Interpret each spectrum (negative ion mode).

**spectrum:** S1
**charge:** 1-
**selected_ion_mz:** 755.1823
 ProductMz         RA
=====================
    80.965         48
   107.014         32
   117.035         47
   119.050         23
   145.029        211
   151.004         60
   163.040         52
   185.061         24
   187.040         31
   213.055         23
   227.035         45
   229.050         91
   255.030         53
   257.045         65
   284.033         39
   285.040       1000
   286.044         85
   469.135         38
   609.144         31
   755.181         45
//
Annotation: C36H35O18-; most likely C36H36O18 as [M-H]-. No structure assigned. Class: Flavonoids. Confidence 0.94. CE 27.5.
Annotated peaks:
  117.035 C8H5O-
  145.029 C9H5O2-
  163.040 C9H7O3-
  227.035 C13H7O4-
  229.050 C13H9O4-
  257.045 C14H9O5-
  285.040 C15H9O6-
  755.181 C36H35O18- (precursor)

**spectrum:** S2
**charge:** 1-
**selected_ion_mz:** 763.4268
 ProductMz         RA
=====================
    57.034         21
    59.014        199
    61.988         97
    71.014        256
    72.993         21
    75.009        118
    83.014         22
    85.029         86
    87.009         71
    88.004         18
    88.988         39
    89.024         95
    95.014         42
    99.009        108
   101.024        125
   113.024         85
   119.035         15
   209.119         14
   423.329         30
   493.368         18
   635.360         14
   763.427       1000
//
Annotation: [M-H]- of C41H64O13. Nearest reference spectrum Momordin Ic, CC1(C)CCC2(C(=O)O)CCC3(C)C(=CCC4C5(C)CCC(OC6OC(C(=O)O)C(O)C(OC7OCC(O)C(O)C7O)C6O)C(C)(C)C5CCC43C)C2C1; the fit is partial, so an isomer is as likely. CE 27.5.
Annotated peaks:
  57.034 C3H5O-
  59.014 C2H3O2-
  71.014 C3H3O2-
  72.993 C2HO3-
  75.009 C2H3O3-
  83.014 C4H3O2-
  85.029 C4H5O2-
  87.009 C3H3O3-
  89.024 C3H5O3-
  95.014 C5H3O2-
  99.009 C4H3O3-
  101.024 C4H5O3-
  113.024 C5H5O3-
  763.427 C41H63O13- (precursor)

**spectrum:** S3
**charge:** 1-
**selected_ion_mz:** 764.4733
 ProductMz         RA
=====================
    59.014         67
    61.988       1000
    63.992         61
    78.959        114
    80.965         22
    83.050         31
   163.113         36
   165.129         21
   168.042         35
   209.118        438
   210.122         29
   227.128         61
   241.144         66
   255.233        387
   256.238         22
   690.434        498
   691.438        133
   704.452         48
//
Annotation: The ion is C38H71NO12P-. Class: Glycerophospholipids. Confidence 0.90. CE 27.5.
Annotated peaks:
  59.014 C2H3O2-
  78.959 O3P-
  209.118 C12H17O3-
  227.128 C12H19O4-
  241.144 C13H21O4-
  255.233 C16H31O2-
  690.434 C35H65NO10P- (C3H6O2 lost)
  704.452 C36H67NO10P- (C2H4O2 lost)

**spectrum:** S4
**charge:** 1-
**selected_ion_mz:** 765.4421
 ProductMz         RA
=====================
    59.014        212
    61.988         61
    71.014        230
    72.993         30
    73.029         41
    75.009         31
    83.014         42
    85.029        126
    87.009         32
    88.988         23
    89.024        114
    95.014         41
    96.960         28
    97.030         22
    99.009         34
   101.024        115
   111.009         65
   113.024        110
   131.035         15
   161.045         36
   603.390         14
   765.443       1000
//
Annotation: The ion is C41H65O13-. Class: Prenol lipids. Confidence 0.99. CE 27.5.
Annotated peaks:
  59.014 C2H3O2-
  71.014 C3H3O2-
  72.993 C2HO3-
  73.029 C3H5O2-
  75.009 C2H3O3-
  83.014 C4H3O2-
  85.029 C4H5O2-
  87.009 C3H3O3-
  88.988 C2HO4-
  89.024 C3H5O3-
  95.014 C5H3O2-
  97.030 C5H5O2-
  99.009 C4H3O3-
  101.024 C4H5O3-
  111.009 C5H3O3-
  113.024 C5H5O3-
  131.035 C5H7O4-
  161.045 C6H9O5-
  603.390 C35H55O8-
  765.443 C41H65O13- (precursor)

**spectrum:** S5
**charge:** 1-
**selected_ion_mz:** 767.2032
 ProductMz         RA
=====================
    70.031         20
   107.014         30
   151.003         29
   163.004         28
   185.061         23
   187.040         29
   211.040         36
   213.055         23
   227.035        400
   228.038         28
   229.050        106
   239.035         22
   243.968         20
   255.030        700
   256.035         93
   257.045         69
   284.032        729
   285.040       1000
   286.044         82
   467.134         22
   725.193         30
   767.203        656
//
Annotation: C34H39O20-; most likely C34H40O20 as [M-H]-. No structure assigned. Class: Flavonoids. Confidence 0.97. CE 27.5.
Annotated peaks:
  227.035 C13H7O4-
  229.050 C13H9O4-
  284.032 C15H8O6-•
  285.040 C15H9O6-
  767.203 C34H39O20- (precursor)

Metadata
Organism listed for the study: Camellia sinensis
Acquired on: Q Exactive
Project: Reference metabolome of Camellia sinensis, several tissues, redundant spectra removed
